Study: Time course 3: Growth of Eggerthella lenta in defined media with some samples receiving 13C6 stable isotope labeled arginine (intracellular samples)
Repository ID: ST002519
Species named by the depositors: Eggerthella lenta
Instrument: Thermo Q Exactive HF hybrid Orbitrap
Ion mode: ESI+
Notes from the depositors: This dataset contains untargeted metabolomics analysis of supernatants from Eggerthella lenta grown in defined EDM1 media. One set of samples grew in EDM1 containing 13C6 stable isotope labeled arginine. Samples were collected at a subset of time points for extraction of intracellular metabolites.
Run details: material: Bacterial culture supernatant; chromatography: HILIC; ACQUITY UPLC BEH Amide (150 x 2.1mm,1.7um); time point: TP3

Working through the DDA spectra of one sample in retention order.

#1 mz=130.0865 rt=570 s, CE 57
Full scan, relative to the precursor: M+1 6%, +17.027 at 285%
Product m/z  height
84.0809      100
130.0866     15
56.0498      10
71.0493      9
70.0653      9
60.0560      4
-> The ion is C6H12NO2+.
Peak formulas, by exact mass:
  m/z 130.0866 precursor
  m/z 84.0809 C5H10N+ loss of CH2O2
  m/z 71.0493 C4H7O+ loss of C2H5NO
  m/z 70.0653 C4H8N+ loss of C2H4O2
  m/z 56.0498 C3H6N+ loss of C3H6O2

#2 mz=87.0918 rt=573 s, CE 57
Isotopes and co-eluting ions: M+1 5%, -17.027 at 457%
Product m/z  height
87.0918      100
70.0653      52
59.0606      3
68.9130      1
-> The ion is C4H11N2+.
Peak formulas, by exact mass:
  m/z 87.0918 precursor
  m/z 70.0653 C4H8N+ loss of NH3
  m/z 59.0606 C2H7N2+ loss of C2H4

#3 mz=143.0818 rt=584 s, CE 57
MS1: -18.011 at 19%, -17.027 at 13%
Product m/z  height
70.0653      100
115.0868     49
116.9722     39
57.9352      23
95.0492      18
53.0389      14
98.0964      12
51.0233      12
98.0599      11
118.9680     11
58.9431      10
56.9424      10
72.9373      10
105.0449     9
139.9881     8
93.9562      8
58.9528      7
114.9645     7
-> The ion is C6H11N2O2+.
Peak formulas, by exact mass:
  m/z 115.0868 C5H11N2O+ loss of CO
  m/z 98.0599 C5H8NO+ loss of CH3NO
  m/z 70.0653 C4H8N+ loss of C2H3NO2
  m/z 53.0389 C4H5+ loss of C2H6N2O2
  m/z 51.0233 C4H3+ loss of C2H8N2O2
Chance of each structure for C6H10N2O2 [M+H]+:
  0.31 N-(2-oxopiperidin-3-yl)formamide, O=CNC1CCCNC1=O
  0.11 Cyclo(-Ala-Ala), CC1NC(=O)C(C)NC1=O
  0.58 not listed

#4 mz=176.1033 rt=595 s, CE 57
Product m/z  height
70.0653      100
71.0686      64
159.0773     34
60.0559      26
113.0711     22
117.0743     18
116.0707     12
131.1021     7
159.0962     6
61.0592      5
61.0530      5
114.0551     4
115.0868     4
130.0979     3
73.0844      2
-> Citrulline, NC(=O)NCCCC(N)C(=O)O; C6H13N3O3, [M+H]+. No standard was run. Likely class: Carboxylic acids and derivatives.
Peak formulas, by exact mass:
  m/z 159.0773 C6H11N2O3+ loss of NH3
  m/z 116.0707 C5H10NO2+ from *CCCC(N)C(=O)O
  m/z 113.0711 C5H9N2O+ loss of CH5NO2
  m/z 70.0653 C4H8N+ loss of C2H6N2O3
Chance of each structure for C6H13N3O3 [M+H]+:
  0.93 Citrulline, NC(=O)NCCCC(N)C(=O)O
  0.07 not listed

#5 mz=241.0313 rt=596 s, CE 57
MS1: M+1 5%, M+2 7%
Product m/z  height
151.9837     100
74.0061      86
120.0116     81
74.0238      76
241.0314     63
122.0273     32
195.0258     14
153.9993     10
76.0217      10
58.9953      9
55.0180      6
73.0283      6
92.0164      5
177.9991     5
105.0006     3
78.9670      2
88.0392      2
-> C6H12N2O4S2, seen as [M+H]+. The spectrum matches Cystine, NC(CSSCC(N)C(=O)O)C(=O)O (MSI level 2).
Peak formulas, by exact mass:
  m/z 241.0314 precursor
  m/z 195.0258 C5H11N2O2S2+ loss of CH2O2
  m/z 177.9991 C5H8NO2S2+ loss of CH5NO2
  m/z 153.9993 C3H8NO2S2+ loss of C3H5NO2
  m/z 151.9837 C3H6NO2S2+ loss of C3H7NO2
  m/z 122.0273 C3H8NO2S+ loss of C3H5NO2S
  m/z 120.0116 C3H6NO2S+ loss of C3H7NO2S
  m/z 105.0006 C3H5O2S+ loss of C3H8N2O2S
  m/z 92.0164 C2H6NOS+ loss of C4H7NO3S
  m/z 88.0392 C3H6NO2+ loss of C3H7NO2S2
  m/z 78.9670 CH3S2+ loss of C5H10N2O4
  m/z 76.0217 C2H6NS+ loss of C4H7NO4S
  m/z 74.0238 C2H4NO2+ loss of C4H9NO2S2
  m/z 74.0061 C2H4NS+ loss of C4H9NO4S
  m/z 73.0283 C3H5O2+ loss of C3H8N2O2S2
  m/z 58.9953 C2H3S+ loss of C4H10N2O4S
  m/z 55.0180 C3H3O+ loss of C3H10N2O3S2

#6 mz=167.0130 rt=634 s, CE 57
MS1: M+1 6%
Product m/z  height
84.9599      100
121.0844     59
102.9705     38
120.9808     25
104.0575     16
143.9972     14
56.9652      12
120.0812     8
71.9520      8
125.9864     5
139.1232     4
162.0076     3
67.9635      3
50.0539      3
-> Unassigned.

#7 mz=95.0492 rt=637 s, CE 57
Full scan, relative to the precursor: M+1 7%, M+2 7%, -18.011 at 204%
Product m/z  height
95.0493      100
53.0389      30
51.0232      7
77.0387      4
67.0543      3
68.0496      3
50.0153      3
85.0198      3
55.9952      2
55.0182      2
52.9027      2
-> The ion is C6H7O+. May be an in-source fragment.
Peak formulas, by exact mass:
  m/z 95.0493 precursor
  m/z 77.0387 C6H5+ loss of H2O
  m/z 67.0543 C5H7+ loss of CO
  m/z 55.0182 C3H3O+ loss of C3H4
  m/z 53.0389 C4H5+ loss of C2H2O
  m/z 51.0232 C4H3+ loss of C2H4O
